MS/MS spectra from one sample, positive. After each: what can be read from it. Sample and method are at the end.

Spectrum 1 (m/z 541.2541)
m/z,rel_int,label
133.0283,44,C8H5O2+
149.0595,30,C9H9O2+
150.0672,8,
165.0544,21,C9H9O3+
171.1489,9,C9H19N2O+
175.0387,62,C10H7O3+
201.0544,17,C12H9O3+
217.1543,14,C10H21N2O3+
293.0805,12,C18H13O4+
325.1065,100,C19H17O5+
Call: Likely formula C29H36N2O8 ([M+H]+, ion C29H37N2O8+). Elutes at 5.6 min.

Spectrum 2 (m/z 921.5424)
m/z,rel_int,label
191.1176,44,C11H15N2O+
285.1592,10,C17H21N2O2+
302.1859,19,C17H24N3O2+
304.2015,12,C17H26N3O2+
332.1961,11,
389.2173,6,
398.2434,13,C23H32N3O3+
426.2380,8,C24H32N3O4+
443.2646,100,
461.2752,35,
Call: Composition C48H73N8O10+; not identified further. Class: Polypeptides. Another ion of the same compound would help confirm this. Elutes at 4.6 min.

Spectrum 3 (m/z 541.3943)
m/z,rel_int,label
57.0342,10,C3H5O+
59.0498,100,C3H7O+
82.9233,3,
101.0963,3,C6H13O+
115.0759,6,C6H11O2+
117.0911,46,C6H13O2+
175.1330,14,C9H19O3+
336.9100,3,
390.9320,3,
535.7131,3,
Call: [M+H]+, C27H56O10, CC(O)COC(C)COC(C)COC(C)COC(C)COC(C)COC(C)COC(C)COC(C)CO, PPG (9) [level 2]. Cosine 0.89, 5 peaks. Elutes at 7.1 min.

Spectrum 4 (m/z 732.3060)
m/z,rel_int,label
167.0702,3,
181.0859,11,C10H13O3+
189.0909,8,C12H13O2+
207.1015,6,C12H15O3+
221.0808,4,C12H13O4+
315.1219,3,
317.1370,9,
343.1539,13,C20H23O5+
361.1638,100,C20H25O6+
373.1638,3,
Call: Likely formula C33H46O17 ([M+NH4]+, ion C33H50NO17+). Class: 2-arylbenzofuran flavonoids. Elutes at 4.0 min.

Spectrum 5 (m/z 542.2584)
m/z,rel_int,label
133.0647,12,C9H9O+
137.0595,44,C8H9O2+
163.0751,25,C10H11O2+
193.0856,15,C11H13O3+
203.1064,5,C13H15O2+
209.0806,33,C11H13O4+
211.0961,100,C11H15O4+
295.1323,23,C19H19O3+
327.1584,44,
345.1690,6,C20H25O5+
Call: Likely formula C26H36O11 ([M+NH4]+, ion C26H40NO11+). Elutes at 4.2 min.

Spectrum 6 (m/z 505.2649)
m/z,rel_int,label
86.0968,74,C5H12N+
251.1021,20,C12H15N2O4+
279.0971,95,C13H15N2O5+
346.1757,24,C18H24N3O4+
347.1599,22,C18H23N2O5+
364.1859,100,C18H26N3O5+
374.1704,26,C19H24N3O5+
392.1809,83,C19H26N3O6+
477.2701,74,C24H37N4O6+ (CO lost)
505.2697,22,C25H37N4O7+ precursor
Call: Likely formula C25H36N4O7 ([M+H]+, ion C25H37N4O7+). Elutes at 5.4 min.

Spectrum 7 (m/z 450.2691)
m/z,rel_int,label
119.0856,8,C9H11+
133.1010,6,C10H13+
147.1165,9,C11H15+
159.1166,6,C12H15+
175.1479,100,C13H19+
187.1481,8,C14H19+
193.1584,12,C13H21O+
199.1480,19,C15H19+
217.1584,33,C15H21O+
235.1688,40,C15H23O2+
Call: Likely formula C21H36O9 ([M+NH4]+, ion C21H40NO9+). Elutes at 3.6 min.

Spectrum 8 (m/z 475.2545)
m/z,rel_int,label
86.0968,70,C5H12N+
177.1020,20,C10H13N2O+
199.1802,15,C11H23N2O+
221.0918,60,C11H13N2O3+
289.1542,8,C16H21N2O3+
290.1857,9,C16H24N3O2+
318.1808,8,C17H24N3O3+
334.1755,100,C17H24N3O4+
362.1705,43,C18H24N3O5+
431.2649,8,C23H35N4O4+ (CO2 lost)
Call: Composition C24H35N4O6+; not identified further. Another ion of the same compound would help confirm this. Elutes at 4.2 min.

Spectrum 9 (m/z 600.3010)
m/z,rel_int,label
177.1271,8,C12H17O+
185.1321,20,C14H17+
231.1375,13,C15H19O2+
281.1894,32,C20H25O+
283.2051,20,C20H27O+
299.2000,100,C20H27O2+
301.2156,9,C20H29O2+
317.2105,82,C20H29O3+
529.2426,14,C29H37O9+ (H9NO3 lost)
547.2525,13,C29H39O10+ (2 H2O + NH3 lost)
Call: Likely formula C29H42O12 ([M+NH4]+, ion C29H46NO12+). Elutes at 5.8 min.

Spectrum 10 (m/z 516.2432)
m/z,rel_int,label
69.0340,4,C4H5O+
85.0286,10,C4H5O2+
111.0440,6,C6H7O2+
121.0648,34,C8H9O+
127.0388,5,C6H7O3+
129.0546,13,C6H9O3+
166.1225,29,C10H16NO+
189.0750,7,C8H13O5+
354.1907,12,C18H28NO6+
516.2431,100,C24H38NO11+ precursor
Call: Composition C24H38NO11+; not identified further. Elutes at 2.0 min.

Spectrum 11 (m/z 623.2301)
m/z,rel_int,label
205.0469,6,C9H10NaO4+
234.0859,9,C11H15NaO4+•
249.0725,4,C11H14NaO5+
381.1146,12,C16H22NaO9+
393.1144,2,C17H22NaO9+
395.1306,10,C17H24NaO9+
411.1240,2,
461.1776,28,C22H30NaO9+
593.2190,2,C27H38NaO13+ (CH2O lost)
623.2299,100,C28H40NaO14+ precursor
Call: Likely formula C28H40O14 ([M+Na]+, ion C28H40NaO14+). Elutes at 4.2 min.
Ranked candidates for C28H40O14 [M+Na]+: COc1cc(CCCO)cc(OC)c1OC(CO)C(O)c1cc(OC)c(OC2OC(CO)C(O)C(O)C2O)c(OC)c1 (in silico): 16%; none of these: 84%

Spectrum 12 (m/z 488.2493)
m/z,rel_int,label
85.0288,13,C4H5O2+
97.0287,3,
105.0186,8,C3H5O4+
109.0285,3,
127.0388,14,C6H7O3+
145.0492,8,C6H9O4+
149.0956,3,
159.0288,4,C6H7O5+
205.1584,100,C14H21O+
231.0495,8,C9H11O7+
Call: Likely formula C23H34O10 ([M+NH4]+, ion C23H38NO10+). Elutes at 6.3 min.

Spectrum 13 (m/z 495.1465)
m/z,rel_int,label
167.0315,7,C6H8NaO4+
185.0414,5,C6H10NaO5+
227.0522,26,C8H12NaO6+
247.0936,95,C12H16NaO4+
271.0421,100,C9H12NaO8+
297.1846,5,
315.1954,9,
451.1577,11,C20H28NaO10+ (CO2 lost)
477.2473,4,
495.1466,93,C21H28NaO12+ precursor
Call: Likely formula C21H28O12 ([M+Na]+, ion C21H28NaO12+). Elutes at 5.3 min.

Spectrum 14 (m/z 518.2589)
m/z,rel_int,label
81.0703,76,C6H9+
97.0651,45,C6H9O+
121.1012,48,C9H13+
127.0389,40,C6H7O3+
133.1011,40,C10H13+
137.0959,100,C9H13O+
145.0494,32,C6H9O4+
189.1635,55,C14H21+
199.1477,39,C15H19+
217.1583,71,C15H21O+
Call: Likely formula C24H36O11 ([M+NH4]+, ion C24H40NO11+). Elutes at 4.7 min.

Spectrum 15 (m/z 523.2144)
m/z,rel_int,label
137.0958,2,
245.0627,13,C8H14NaO7+
287.0367,5,C9H12NaO9+
289.0523,100,C9H14NaO9+
321.1804,3,
461.2135,3,
479.2246,7,C23H36NaO9+ (CO2 lost)
487.1937,3,
505.2037,6,C24H34NaO10+ (H2O lost)
523.2142,78,C24H36NaO11+ precursor
Call: Likely formula C24H36O11 ([M+Na]+, ion C24H36NaO11+). Elutes at 4.7 min.

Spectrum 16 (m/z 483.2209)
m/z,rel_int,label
85.0288,17,C4H5O2+
109.0286,13,C6H5O2+
127.0389,31,C6H7O3+
145.0494,14,C6H9O4+
149.0960,10,C10H13O+
159.0287,12,C6H7O5+
161.0959,12,C11H13O+
217.1584,100,C15H21O+
231.0496,11,C9H11O7+
483.2220,21,C24H35O10+ precursor
Call: Composition C24H35O10+; not identified further. Elutes at 5.0 min.

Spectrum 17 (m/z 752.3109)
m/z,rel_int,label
71.0497,8,C4H7O+
85.0288,11,C4H5O2+
121.0648,11,C8H9O+
129.0545,7,C6H9O3+
147.0439,100,C9H7O2+
152.1068,26,C9H14NO+
165.0542,6,C9H9O3+
291.0852,5,C15H15O6+
298.1645,11,C15H24NO5+
309.0963,11,C15H17O7+
Call: Likely formula C36H49NO16 ([M+H]+, ion C36H50NO16+). Class: Organooxygen compounds. Elutes at 3.6 min.

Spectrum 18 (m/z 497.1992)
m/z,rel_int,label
227.0526,2,C8H12NaO6+
245.0632,3,C8H14NaO7+
249.1449,3,
271.0416,7,C9H12NaO8+
289.0528,14,C9H14NaO9+
317.2095,3,C18H30NaO3+
335.2166,3,
411.1978,6,C19H32NaO8+ (C3H2O3 lost)
453.2086,24,C21H34NaO9+ (CO2 lost)
497.1985,100,C22H34NaO11+ precursor
Call: Likely formula C22H34O11 ([M+Na]+, ion C22H34NaO11+). Elutes at 4.5 min.

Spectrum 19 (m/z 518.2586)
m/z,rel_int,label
85.0288,14,C4H5O2+
109.0285,9,C6H5O2+
127.0389,24,C6H7O3+
145.0493,13,C6H9O4+
159.0285,9,C6H7O5+
179.1065,7,C11H15O2+
217.1584,100,C15H21O+
231.0494,12,C9H11O7+
235.1689,19,C15H23O2+
483.2217,64,C24H35O10+ (H2O + NH3 lost)
Call: Likely formula C24H36O11 ([M+NH4]+, ion C24H40NO11+). Elutes at 5.1 min.

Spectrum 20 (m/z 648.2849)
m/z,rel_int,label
71.0496,8,C4H7O+
85.0289,28,C4H5O2+
121.0647,50,C8H9O+
129.0544,25,C6H9O3+
152.1066,45,C9H14NO+
185.0969,7,C13H13O+
189.0765,8,C8H13O5+
340.1757,100,C17H26NO6+
502.2294,36,C23H36NO11+
648.2828,13,C29H46NO15+ precursor
Call: Likely formula C29H45NO15 ([M+H]+, ion C29H46NO15+). Elutes at 3.5 min.

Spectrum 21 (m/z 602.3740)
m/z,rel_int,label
89.0600,18,C4H9O2+
133.0858,18,C6H13O3+
215.1274,100,C11H19O4+
259.1531,22,C13H23O5+
261.0867,6,
303.1798,16,C15H27O6+
335.3254,5,
347.2058,8,
399.1726,4,
567.3392,6,C27H51O12+ (H2O + NH3 lost)
Call: Likely formula C27H52O13 ([M+NH4]+, ion C27H56NO13+). Elutes at 5.7 min.
Ranked candidates for C27H52O13 [M+NH4]+: O=C(O)CCCCCCCC(=O)OCCOCCOCCOCCOCCOCCOCCOCCOCCO (in silico): 15%; O=C(CCCCCCCC(=O)OCCOCCOCCOCCOCCO)OCCOCCOCCOCCO (in silico): 7%; none of these: 78%

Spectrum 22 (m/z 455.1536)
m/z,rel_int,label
57.0342,2,
71.0497,19,C4H7O+
85.0288,25,C4H5O2+
107.0493,3,
129.0546,9,C6H9O3+
147.0439,100,C9H7O2+
165.0547,2,
291.0853,7,C15H15O6+
437.2155,4,
Call: Composition C21H27O11+; not identified further. Elutes at 3.9 min.

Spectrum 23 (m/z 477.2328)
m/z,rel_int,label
85.0286,14,C4H5O2+
105.0184,16,C3H5O4+
109.1012,7,C8H13+
127.0391,16,C6H7O3+
133.1010,21,C10H13+
135.1167,36,C10H15+
175.1478,53,C13H19+
193.1585,100,C13H21O+
211.1690,46,C13H23O2+
229.1794,29,C13H25O3+
Call: Likely formula C22H36O11 ([M+H]+, ion C22H37O11+). Elutes at 4.8 min.

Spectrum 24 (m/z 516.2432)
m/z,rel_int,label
85.0289,8,C4H5O2+
111.0442,5,C6H7O2+
121.0649,37,C8H9O+
127.0389,4,C6H7O3+
129.0545,15,C6H9O3+
145.0495,5,C6H9O4+
166.1225,32,C10H16NO+
189.0756,9,C8H13O5+
354.1906,14,C18H28NO6+
516.2434,100,C24H38NO11+ precursor
Call: Composition C24H38NO11+; not identified further. Elutes at 3.4 min.

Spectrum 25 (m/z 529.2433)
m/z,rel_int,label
85.0288,9,C4H5O2+
109.0285,9,C6H5O2+
127.0390,16,C6H7O3+
145.0494,7,C6H9O4+
207.1167,9,C16H15+
221.1326,17,C17H17+
263.1788,100,C20H23+
265.1950,18,C20H25+
281.1897,29,C20H25O+
529.2394,14,C29H37O9+ precursor
Call: Composition C29H37O9+; not identified further. Class: Prenol lipids. Elutes at 6.6 min.

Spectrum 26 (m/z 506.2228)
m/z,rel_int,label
69.0341,7,C4H5O+
85.0289,6,C4H5O2+
87.0444,14,C4H7O2+
97.0287,14,C5H5O2+
115.0391,38,C5H7O3+
133.0494,36,C5H9O4+
150.0760,6,C5H12NO4+
163.0751,12,C10H11O2+
195.1013,100,C11H15O3+
207.1013,6,C12H15O3+
Call: Likely formula C22H32O12 ([M+NH4]+, ion C22H36NO12+). Elutes at 4.8 min.
Ranked candidates for C22H32O12 [M+NH4]+: C=CCc1cc(OC)c(OC2OC(COC3OCC(O)(CO)C3O)C(O)C(O)C2O)c(OC)c1 (in silico): 19%; none of these: 81%

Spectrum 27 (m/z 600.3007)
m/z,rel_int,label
127.0388,5,C6H7O3+
133.1010,3,
253.1957,6,C19H25+
263.1789,4,C20H23+
269.1897,5,C19H25O+
271.2052,5,C19H27O+
281.1895,36,C20H25O+
299.2002,100,C20H27O2+
317.2115,3,
547.2532,22,C29H39O10+ (2 H2O + NH3 lost)
Call: Likely formula C29H42O12 ([M+NH4]+, ion C29H46NO12+). Elutes at 6.6 min.

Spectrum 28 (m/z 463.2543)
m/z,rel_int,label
72.0813,55,C4H10N+
206.0809,31,C11H12NO3+
223.1073,33,C11H15N2O3+
305.1491,27,C16H21N2O4+
322.1755,24,C16H24N3O4+
336.1912,100,C17H26N3O4+
364.1859,50,C18H26N3O5+ (C5H9NO lost)
418.2325,10,C22H32N3O5+ (CH3NO lost)
435.2595,50,C22H35N4O5+ (CO lost)
446.2282,12,C23H32N3O6+ (NH3 lost)
Call: Likely formula C23H34N4O6 ([M+H]+, ion C23H35N4O6+). Class: Carboxylic acids and derivatives. Elutes at 4.0 min.

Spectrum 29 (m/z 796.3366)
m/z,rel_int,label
71.0498,6,C4H7O+
85.0288,12,C4H5O2+
121.0649,8,C8H9O+
129.0544,6,C6H9O3+
147.0439,6,C9H7O2+
166.1225,24,C10H16NO+
177.0544,100,C10H9O3+
312.1797,8,C16H26NO5+
339.1059,8,
796.3362,5,C38H54NO17+ precursor
Call: Likely formula C38H53NO17 ([M+H]+, ion C38H54NO17+). Elutes at 3.7 min.

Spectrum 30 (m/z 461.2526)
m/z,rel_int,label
177.1272,64,C12H17O+
185.1321,23,C14H17+
213.1275,15,C15H17O+
229.1584,77,C16H21O+
271.2051,14,C19H27O+
281.1894,39,C20H25O+
299.2002,95,C20H27O2+
317.2107,36,C20H29O3+
443.2434,17,C26H35O6+ (H2O lost)
461.2530,100,C26H37O7+ precursor
Call: Composition C26H37O7+; not identified further. Elutes at 5.6 min.

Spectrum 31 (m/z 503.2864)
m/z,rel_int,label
84.0812,29,C5H10N+
191.1168,17,
233.1281,71,C13H17N2O2+
261.1231,100,C14H17N2O3+
318.1445,13,C16H20N3O4+
344.1963,14,C19H26N3O3+
374.2054,30,
403.2360,13,
431.2303,12,C22H31N4O5+ (C4H8O lost)
485.2739,18,C26H37N4O5+ (H2O lost)
Call: Likely formula C26H38N4O6 ([M+H]+, ion C26H39N4O6+). Elutes at 6.1 min.

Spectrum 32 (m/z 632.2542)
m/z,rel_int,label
149.0596,5,C9H9O2+
167.0700,31,C9H11O3+
177.0543,10,C10H9O3+
179.0697,4,
181.0861,10,C10H13O3+
191.0705,2,
193.0858,3,
209.0805,100,C11H13O4+
211.0959,8,C11H15O4+
225.0754,69,C11H13O5+
Call: Likely formula C28H38O15 ([M+NH4]+, ion C28H42NO15+). Elutes at 4.3 min.

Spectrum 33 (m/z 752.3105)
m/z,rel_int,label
71.0498,6,C4H7O+
85.0288,13,C4H5O2+
121.0647,12,C8H9O+
129.0546,5,C6H9O3+
147.0438,100,C9H7O2+
152.1068,24,C9H14NO+
165.0544,6,C9H9O3+
291.0861,6,C15H15O6+
298.1640,13,C15H24NO5+
309.0961,11,C15H17O7+
Call: Likely formula C36H49NO16 ([M+H]+, ion C36H50NO16+). Elutes at 2.0 min.

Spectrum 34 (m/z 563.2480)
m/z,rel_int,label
127.0387,5,C6H7O3+
297.1834,7,
315.1957,10,C20H27O3+
315.3468,5,
335.3146,7,
335.3537,12,
347.1630,15,
365.1740,36,C23H25O4+
383.1847,26,C23H27O5+
401.1953,100,C23H29O6+
Call: Composition C29H39O11+; not identified further. Elutes at 6.0 min.

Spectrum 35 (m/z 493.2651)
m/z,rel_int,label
86.0968,79,C5H12N+
177.1019,38,C10H13N2O+
199.1801,18,C11H23N2O+
221.0917,60,C11H13N2O3+
290.1858,24,C16H24N3O2+
318.1807,16,C17H24N3O3+
334.1754,100,C17H24N3O4+
362.1703,56,C18H24N3O5+
431.2650,18,C23H35N4O4+ (CH2O3 lost)
475.2541,9,C24H35N4O6+ (H2O lost)
Call: Likely formula C24H36N4O7 ([M+H]+, ion C24H37N4O7+). Elutes at 4.2 min.

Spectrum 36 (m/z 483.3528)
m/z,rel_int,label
57.0342,11,C3H5O+
59.0498,100,C3H7O+
99.0808,3,C6H11O+
115.0754,7,C6H11O2+
117.0911,50,C6H13O2+
157.1226,2,
175.1328,14,C9H19O3+
233.1749,5,C12H25O4+
335.3935,4,
Call: PPG (8), C24H50O9, [M+H]+, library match (level 2). SMILES CC(O)COC(C)COC(C)COC(C)COC(C)COC(C)COC(C)COC(C)CO. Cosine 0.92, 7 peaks. Elutes at 6.7 min.

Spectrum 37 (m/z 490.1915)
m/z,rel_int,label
85.0288,45,C4H5O2+
97.0287,31,C5H5O2+
99.0443,28,C5H7O2+
105.0185,53,C3H5O4+
109.0285,29,C6H5O2+
127.0389,78,C6H7O3+
145.0494,40,C6H9O4+
161.0959,38,
189.0907,23,
207.1013,100,C12H15O3+
Call: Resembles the [M+NH4]+ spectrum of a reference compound (Cc1cc(OC2OC(COC(=O)CC(=O)O)C(O)C(O)C2O)c(C(C)C)cc1O, m/z 432.1864); the precursor differs by +C2H2O2. Likely C21H28O12, observed as [M+NH4]+. Treat the relationship as a lead only. Elutes at 5.3 min.

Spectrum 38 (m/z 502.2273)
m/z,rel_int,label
69.0341,10,C4H5O+
85.0289,25,C4H5O2+
111.0442,13,C6H7O2+
121.0648,100,C8H9O+
129.0546,51,C6H9O3+
145.0495,13,C6H9O4+
152.1068,88,C9H14NO+
189.0755,27,C8H13O5+
340.1750,96,C17H26NO6+
502.2281,47,C23H36NO11+ precursor
Call: Likely formula C23H35NO11 ([M+H]+, ion C23H36NO11+). Elutes at 3.4 min.

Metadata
Organism or sample type: Selaginella kraussiana
MS platform: Orbitrap Fusion
Study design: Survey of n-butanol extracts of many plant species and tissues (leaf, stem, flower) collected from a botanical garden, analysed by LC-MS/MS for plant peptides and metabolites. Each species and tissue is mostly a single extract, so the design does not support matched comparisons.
Setting: botanical garden, adult live plants
Study: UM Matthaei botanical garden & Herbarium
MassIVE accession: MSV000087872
